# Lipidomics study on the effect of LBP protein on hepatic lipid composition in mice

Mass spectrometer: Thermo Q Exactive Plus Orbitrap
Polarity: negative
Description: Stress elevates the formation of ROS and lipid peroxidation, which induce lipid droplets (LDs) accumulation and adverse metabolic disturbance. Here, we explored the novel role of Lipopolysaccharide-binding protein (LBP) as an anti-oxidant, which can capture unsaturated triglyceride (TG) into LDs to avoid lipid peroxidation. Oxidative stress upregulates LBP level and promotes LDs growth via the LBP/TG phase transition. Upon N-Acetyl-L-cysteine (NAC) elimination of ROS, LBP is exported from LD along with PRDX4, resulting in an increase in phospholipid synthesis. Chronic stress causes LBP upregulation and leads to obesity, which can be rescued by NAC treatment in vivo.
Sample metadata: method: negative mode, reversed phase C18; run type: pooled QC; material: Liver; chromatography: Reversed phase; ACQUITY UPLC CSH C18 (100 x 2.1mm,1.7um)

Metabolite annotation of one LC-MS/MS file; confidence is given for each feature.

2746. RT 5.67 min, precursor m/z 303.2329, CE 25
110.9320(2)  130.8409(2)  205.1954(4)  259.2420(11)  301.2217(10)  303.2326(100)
Composition C20H31O2-; not identified further. Possibly formed in the source. Estimated probability 1.00.
Assigned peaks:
  303.2326 C20H31O2- precursor
  259.2420 C19H31- loss of CO2
  205.1954 C15H25- loss of C5H6O2

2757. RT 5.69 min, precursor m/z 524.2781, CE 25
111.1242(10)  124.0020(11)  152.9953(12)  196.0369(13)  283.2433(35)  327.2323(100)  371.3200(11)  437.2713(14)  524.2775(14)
[M-H]- of LPE 22:6, C27H44NO7P (rule-based lipid annotation).
Assigned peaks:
  524.2775 C27H43NO7P- precursor
  371.3200 C25H41NO-•
  327.2323 C22H31O2-
  283.2433 C21H31-
  196.0369 C5H11NO5P-
  152.9953 C3H6O5P-

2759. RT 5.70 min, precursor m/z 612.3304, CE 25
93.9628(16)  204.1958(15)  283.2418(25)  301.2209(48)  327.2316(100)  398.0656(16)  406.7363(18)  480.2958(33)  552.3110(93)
Level 3: LPC 22:6 | C30H50NO7P | [M+HCOO]-. Double-bond position and branching are not determined.
Assigned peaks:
  204.1958 C11H26NO2-

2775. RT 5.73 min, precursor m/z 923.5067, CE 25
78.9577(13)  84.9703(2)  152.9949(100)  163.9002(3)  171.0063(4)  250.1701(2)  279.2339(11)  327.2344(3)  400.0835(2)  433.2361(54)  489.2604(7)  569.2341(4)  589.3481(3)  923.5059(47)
DLCL 36:4, CCCCCC=CC=CCCCCCCCCC(=O)OCC(O)COP(=O)(O)OCC(O)COP(=O)(O)OCC(O)COC(=O)CCCCCCCCC=CC=CCCCCC or a close isomer (C45H82O15P2, [M-H]-). Likely class: Glycerophospholipids. Estimated probability 0.99.
Assigned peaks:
  923.5059 C45H81O15P2- precursor
  489.2604 C24H42O8P-
  433.2361 C21H38O7P-
  171.0063 C3H8O6P-
  152.9949 C3H6O5P-
Possible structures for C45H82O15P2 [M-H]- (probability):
  DLCL 36:4, CCCCCC=CC=CCCCCCCCCC(=O)OCC(O)COP(=O)(O)OCC(O)COP(=O)(O)OCC(O)COC(=O)CCCCCCCCC=CC=CCCCCC, p=0.42
  none of these, p=0.58

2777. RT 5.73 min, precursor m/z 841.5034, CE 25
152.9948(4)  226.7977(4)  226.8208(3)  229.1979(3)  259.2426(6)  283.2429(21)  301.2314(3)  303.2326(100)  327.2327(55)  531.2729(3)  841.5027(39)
Lipid: PG 20:4_22:6 (C48H75O10P, [M-H]-). Chain lengths come from the fragments; sn-positions and double-bond positions are open.
Assigned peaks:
  841.5027 C48H74O10P- precursor
  327.2327 C22H31O2-
  303.2326 C20H31O2-
  283.2429 C21H31-
  259.2426 C19H31-
  152.9948 C3H6O5P-

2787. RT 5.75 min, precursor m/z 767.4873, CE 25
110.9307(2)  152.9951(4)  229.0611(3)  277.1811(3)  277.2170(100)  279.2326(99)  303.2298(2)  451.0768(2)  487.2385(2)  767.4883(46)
[M-H]- of PG 18:2_18:3, C42H73O10P (rule-based lipid annotation). Chain lengths come from the fragments; sn-positions and double-bond positions are open.
Assigned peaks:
  767.4883 C42H72O10P- precursor
  279.2326 C18H31O2-
  277.2170 C18H29O2-

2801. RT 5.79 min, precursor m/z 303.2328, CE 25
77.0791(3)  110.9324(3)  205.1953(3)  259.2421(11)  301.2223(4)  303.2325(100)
Composition C20H31O2-; not identified further. Possibly formed in the source. Estimated probability 0.99.
Assigned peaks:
  303.2325 C20H31O2- precursor
  259.2421 C19H31- loss of CO2
  205.1953 C15H25- loss of C5H6O2

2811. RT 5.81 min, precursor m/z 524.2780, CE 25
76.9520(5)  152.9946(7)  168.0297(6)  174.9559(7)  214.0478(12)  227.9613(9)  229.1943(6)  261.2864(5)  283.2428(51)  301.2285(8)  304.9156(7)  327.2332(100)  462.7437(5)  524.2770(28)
lysophosphatidylethanolamine; LPE 22:6; C27H44NO7P; [M-H]-.
Assigned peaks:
  524.2770 C27H43NO7P- precursor
  327.2332 C22H31O2-
  283.2428 C21H31-
  214.0478 C5H13NO6P-
  168.0297 C7H6NO4-

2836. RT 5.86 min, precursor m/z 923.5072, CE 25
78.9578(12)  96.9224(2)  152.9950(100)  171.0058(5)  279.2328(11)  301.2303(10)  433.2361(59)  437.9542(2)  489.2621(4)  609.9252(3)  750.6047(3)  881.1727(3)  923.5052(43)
Lipid *OCC(O)COP(=O)(O)OCC(O)COP(=O)(O)OCC(O)CO* with * = 2 chains, 36:4 in total (C45H82O15P2, [M-H]-), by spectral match. Sum composition; the individual chains are not resolved.
Assigned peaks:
  923.5052 C45H81O15P2- precursor
  489.2621 C24H42O8P-
  433.2361 C21H38O7P-
  279.2328 C18H31O2-
  171.0058 C3H8O6P-
  152.9950 C3H6O5P-

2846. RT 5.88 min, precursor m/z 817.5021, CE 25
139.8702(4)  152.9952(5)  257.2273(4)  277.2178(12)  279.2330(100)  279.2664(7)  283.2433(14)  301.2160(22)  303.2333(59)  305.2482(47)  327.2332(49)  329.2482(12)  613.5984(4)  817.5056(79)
[M-H]- of PG 40:8, C46H75O10P (rule-based lipid annotation). Sum composition; the individual chains are not resolved.
Assigned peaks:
  817.5056 C46H74O10P- precursor
  329.2482 C22H33O2-
  327.2332 C22H31O2-
  305.2482 C20H33O2-
  303.2333 C20H31O2-
  283.2433 C21H31-
  279.2330 C18H31O2-
  277.2178 C18H29O2-
  257.2273 C19H29-
  152.9952 C3H6O5P-

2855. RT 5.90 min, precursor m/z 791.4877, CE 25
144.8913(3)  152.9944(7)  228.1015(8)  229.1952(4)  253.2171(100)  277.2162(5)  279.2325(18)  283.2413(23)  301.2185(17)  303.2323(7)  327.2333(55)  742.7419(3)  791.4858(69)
PG 16:1_22:6, C44H73O10P, [M-H]-; phosphatidylglycerol (or its isomer BMP) by its class-specific fragments. Chain lengths come from the fragments; sn-positions and double-bond positions are open.
Assigned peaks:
  791.4858 C44H72O10P- precursor
  327.2333 C22H31O2-
  303.2323 C20H31O2-
  279.2325 C18H31O2-
  277.2162 C18H29O2-
  253.2171 C16H29O2-

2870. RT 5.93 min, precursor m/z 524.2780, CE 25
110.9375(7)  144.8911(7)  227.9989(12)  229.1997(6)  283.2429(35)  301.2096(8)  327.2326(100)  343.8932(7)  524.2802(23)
Likely formula C27H44NO7P ([M-H]-, ion C27H43NO7P-). Likely class: Glycerophospholipids. Estimated probability 0.93.
Assigned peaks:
  524.2802 C27H43NO7P- precursor
  327.2326 C22H31O2-
  283.2429 C21H31-

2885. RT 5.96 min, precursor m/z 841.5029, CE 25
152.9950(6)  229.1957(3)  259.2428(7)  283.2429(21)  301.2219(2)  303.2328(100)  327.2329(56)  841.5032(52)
Level 3: PG 20:4_22:6 | C48H75O10P | [M-H]-.
Assigned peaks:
  841.5032 C48H74O10P- precursor
  327.2329 C22H31O2-
  303.2328 C20H31O2-
  283.2429 C21H31-
  259.2428 C19H31-
  152.9950 C3H6O5P-

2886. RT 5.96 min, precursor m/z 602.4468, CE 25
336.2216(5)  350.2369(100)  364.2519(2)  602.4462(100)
Likely formula C33H65NO6S ([M-H]-, ion C33H64NO6S-). Likely class: Fatty Acyls. Estimated probability 0.93.
Assigned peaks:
  602.4462 C33H64NO6S- precursor
  350.2369 C17H36NO4S-
  336.2216 C16H34NO4S-

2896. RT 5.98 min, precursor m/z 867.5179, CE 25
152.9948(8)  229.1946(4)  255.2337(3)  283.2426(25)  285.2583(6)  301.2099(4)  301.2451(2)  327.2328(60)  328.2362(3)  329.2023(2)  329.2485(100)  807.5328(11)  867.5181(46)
Lipid: PG 22:5_22:6 (C50H77O10P, [M-H]-).
Assigned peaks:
  867.5181 C50H76O10P- precursor
  329.2485 C22H33O2-
  327.2328 C22H31O2-
  285.2583 C21H33-
  283.2426 C21H31-
  152.9948 C3H6O5P-

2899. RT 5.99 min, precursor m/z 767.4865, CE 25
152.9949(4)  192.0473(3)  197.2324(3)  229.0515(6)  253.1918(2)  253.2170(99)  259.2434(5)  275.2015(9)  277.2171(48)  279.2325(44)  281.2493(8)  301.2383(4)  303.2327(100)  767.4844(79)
Level 3: PG 36:5 | C42H73O10P | [M-H]-. Only the total of carbons and double bonds is known.
Assigned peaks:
  767.4844 C42H72O10P- precursor
  303.2327 C20H31O2-
  301.2383 C17H33O4-
  281.2493 C18H33O2-
  279.2325 C18H31O2-
  277.2171 C18H29O2-
  275.2015 C18H27O2-
  259.2434 C19H31-
  253.2170 C16H29O2-
  152.9949 C3H6O5P-

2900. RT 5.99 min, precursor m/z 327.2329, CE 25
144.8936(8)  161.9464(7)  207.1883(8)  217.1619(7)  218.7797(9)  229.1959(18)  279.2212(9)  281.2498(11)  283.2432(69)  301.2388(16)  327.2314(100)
Composition C22H31O2-; not identified further. Likely class: Fatty Acyls. Possibly formed in the source. Estimated probability 0.99.
Assigned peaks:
  327.2314 C22H31O2- precursor
  283.2432 C21H31- loss of CO2
  229.1959 C17H25- loss of C5H6O2

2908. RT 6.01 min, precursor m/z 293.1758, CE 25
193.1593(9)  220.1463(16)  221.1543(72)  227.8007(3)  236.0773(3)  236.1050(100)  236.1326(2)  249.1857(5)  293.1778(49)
Composition C17H25O4-; not identified further. Estimated probability 1.00.
Assigned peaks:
  293.1778 C17H25O4- precursor
  249.1857 C16H25O2- loss of CO2
  236.1050 C13H16O4-•
  221.1543 C14H21O2- loss of C3H4O2
  220.1463 C14H20O2-•
  193.1593 C13H21O-

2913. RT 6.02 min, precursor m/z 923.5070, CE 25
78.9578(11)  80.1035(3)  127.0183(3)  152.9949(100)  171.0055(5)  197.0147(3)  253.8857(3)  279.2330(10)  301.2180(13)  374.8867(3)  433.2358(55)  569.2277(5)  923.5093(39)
C45H82O15P2, [M-H]-: *OCC(O)COP(=O)(O)OCC(O)COP(=O)(O)OCC(O)CO* with * = 2 chains, 36:4 in total or an isomer (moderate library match).
Assigned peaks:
  923.5093 C45H81O15P2- precursor
  433.2358 C21H38O7P-
  279.2330 C18H31O2-
  171.0055 C3H8O6P-
  152.9949 C3H6O5P-

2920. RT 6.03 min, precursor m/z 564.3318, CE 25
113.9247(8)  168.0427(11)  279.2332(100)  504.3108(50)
Likely formula C26H50NO7P ([M+HCOO]-, ion C27H51NO9P-). Likely class: Glycerophospholipids. Estimated probability 0.99.
Assigned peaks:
  279.2332 C18H31O2-
  168.0427 C4H11NO4P-

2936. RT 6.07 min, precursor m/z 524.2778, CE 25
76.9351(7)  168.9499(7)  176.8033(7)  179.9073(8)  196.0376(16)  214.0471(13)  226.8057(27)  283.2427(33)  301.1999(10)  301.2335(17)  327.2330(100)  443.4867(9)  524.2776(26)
lysophosphatidylethanolamine; LPE 22:6; C27H44NO7P; [M-H]-. Double-bond position and branching are not determined.
Assigned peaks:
  524.2776 C27H43NO7P- precursor
  327.2330 C22H31O2-
  283.2427 C21H31-
  196.0376 C5H11NO5P-

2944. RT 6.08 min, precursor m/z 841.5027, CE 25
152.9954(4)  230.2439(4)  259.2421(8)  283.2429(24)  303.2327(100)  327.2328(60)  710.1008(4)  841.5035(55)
[M-H]- of PG 20:4_22:6, C48H75O10P (rule-based lipid annotation). Double-bond positions are not determined.
Assigned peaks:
  841.5035 C48H74O10P- precursor
  327.2328 C22H31O2-
  303.2327 C20H31O2-
  283.2429 C21H31-
  259.2421 C19H31-
  152.9954 C3H6O5P-

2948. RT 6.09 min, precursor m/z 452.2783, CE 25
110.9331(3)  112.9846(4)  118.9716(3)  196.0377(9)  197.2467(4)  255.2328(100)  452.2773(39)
Fragments are those of a lysophosphatidylethanolamine. Mass fits LPE 16:0, C21H44NO7P, as [M-H]-. The spectrum gives chain length, not branching or attachment site.
Assigned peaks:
  452.2773 C21H43NO7P- precursor
  255.2328 C16H31O2-
  196.0377 C5H11NO5P-

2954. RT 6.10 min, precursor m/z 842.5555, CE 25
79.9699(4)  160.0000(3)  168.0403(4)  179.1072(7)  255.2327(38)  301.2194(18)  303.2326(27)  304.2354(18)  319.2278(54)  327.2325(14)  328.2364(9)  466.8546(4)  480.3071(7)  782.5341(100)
Lipid PC 36:4;O (C44H80NO9P, [M+HCOO]-); chains and positions are not fixed. Estimated probability 0.92.
Assigned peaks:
  782.5341 C43H77NO9P- loss of C2H4O2
  327.2325 C22H31O2-
  319.2278 C20H31O3-
  303.2326 C20H31O2-
  255.2327 C16H31O2-
  179.1072 C11H15O2-

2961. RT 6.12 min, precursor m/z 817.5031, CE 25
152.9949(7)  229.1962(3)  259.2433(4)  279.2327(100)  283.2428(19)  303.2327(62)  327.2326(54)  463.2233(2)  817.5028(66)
Fragments are those of a phosphatidylglycerol (or its isomer BMP). Mass fits PG 40:8, C46H75O10P, as [M-H]-.
Assigned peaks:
  817.5028 C46H74O10P- precursor
  327.2326 C22H31O2-
  303.2327 C20H31O2-
  283.2428 C21H31-
  279.2327 C18H31O2-
  259.2433 C19H31-
  152.9949 C3H6O5P-

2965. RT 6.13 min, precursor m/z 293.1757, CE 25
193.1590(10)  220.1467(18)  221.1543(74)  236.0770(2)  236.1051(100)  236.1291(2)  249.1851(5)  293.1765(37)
Composition C17H25O4-; not identified further. Estimated probability 1.00.
Assigned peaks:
  293.1765 C17H25O4- precursor
  249.1851 C16H25O2- loss of CO2
  236.1051 C13H16O4-•
  221.1543 C14H21O2- loss of C3H4O2
  220.1467 C14H20O2-•
  193.1590 C13H21O-

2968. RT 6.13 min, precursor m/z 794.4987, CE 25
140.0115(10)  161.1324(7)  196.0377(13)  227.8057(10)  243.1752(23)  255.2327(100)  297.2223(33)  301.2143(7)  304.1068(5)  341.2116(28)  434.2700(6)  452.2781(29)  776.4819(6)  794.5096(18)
Level 3: C43H74NO10P | [M-H]- | PE 38:6;O2 or isomer. Only the total of carbons and double bonds is known. Compound class: phosphatidylethanolamine.
Assigned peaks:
  341.2116 C22H29O3-
  297.2223 C21H29O-
  255.2327 C16H31O2-
  196.0377 C5H11NO5P-

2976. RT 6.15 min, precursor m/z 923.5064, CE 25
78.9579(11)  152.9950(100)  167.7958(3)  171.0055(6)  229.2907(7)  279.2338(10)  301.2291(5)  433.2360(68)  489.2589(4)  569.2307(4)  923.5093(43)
DLCL 36:4, CCCCCC=CC=CCCCCCCCCC(=O)OCC(O)COP(=O)(O)OCC(O)COP(=O)(O)OCC(O)COC(=O)CCCCCCCCC=CC=CCCCCC or a close isomer (C45H82O15P2, [M-H]-). Likely class: Glycerophospholipids. Estimated probability 0.99.
Assigned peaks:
  923.5093 C45H81O15P2- precursor
  433.2360 C21H38O7P-
  171.0055 C3H8O6P-
  152.9950 C3H6O5P-
Possible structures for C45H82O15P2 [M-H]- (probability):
  DLCL 36:4, CCCCCC=CC=CCCCCCCCCC(=O)OCC(O)COP(=O)(O)OCC(O)COP(=O)(O)OCC(O)COC(=O)CCCCCCCCC=CC=CCCCCC, p=0.42
  none of these, p=0.58

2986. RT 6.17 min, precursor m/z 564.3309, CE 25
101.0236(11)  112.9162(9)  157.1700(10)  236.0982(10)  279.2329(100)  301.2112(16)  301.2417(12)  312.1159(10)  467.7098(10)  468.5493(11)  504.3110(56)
Fragments are those of a lysophosphatidylcholine. Mass fits LPC 18:2, C26H50NO7P, as [M+HCOO]-.
Assigned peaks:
  301.2417 C20H31NO-•
  279.2329 C18H31O2-
  101.0236 C4H5O3-

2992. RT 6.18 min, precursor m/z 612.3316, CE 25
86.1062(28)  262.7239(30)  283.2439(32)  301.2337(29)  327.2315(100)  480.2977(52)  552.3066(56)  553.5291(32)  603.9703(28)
Lipid: LPC 22:6 (C30H50NO7P, [M+HCOO]-). The chain is known only by its carbons and double bonds.
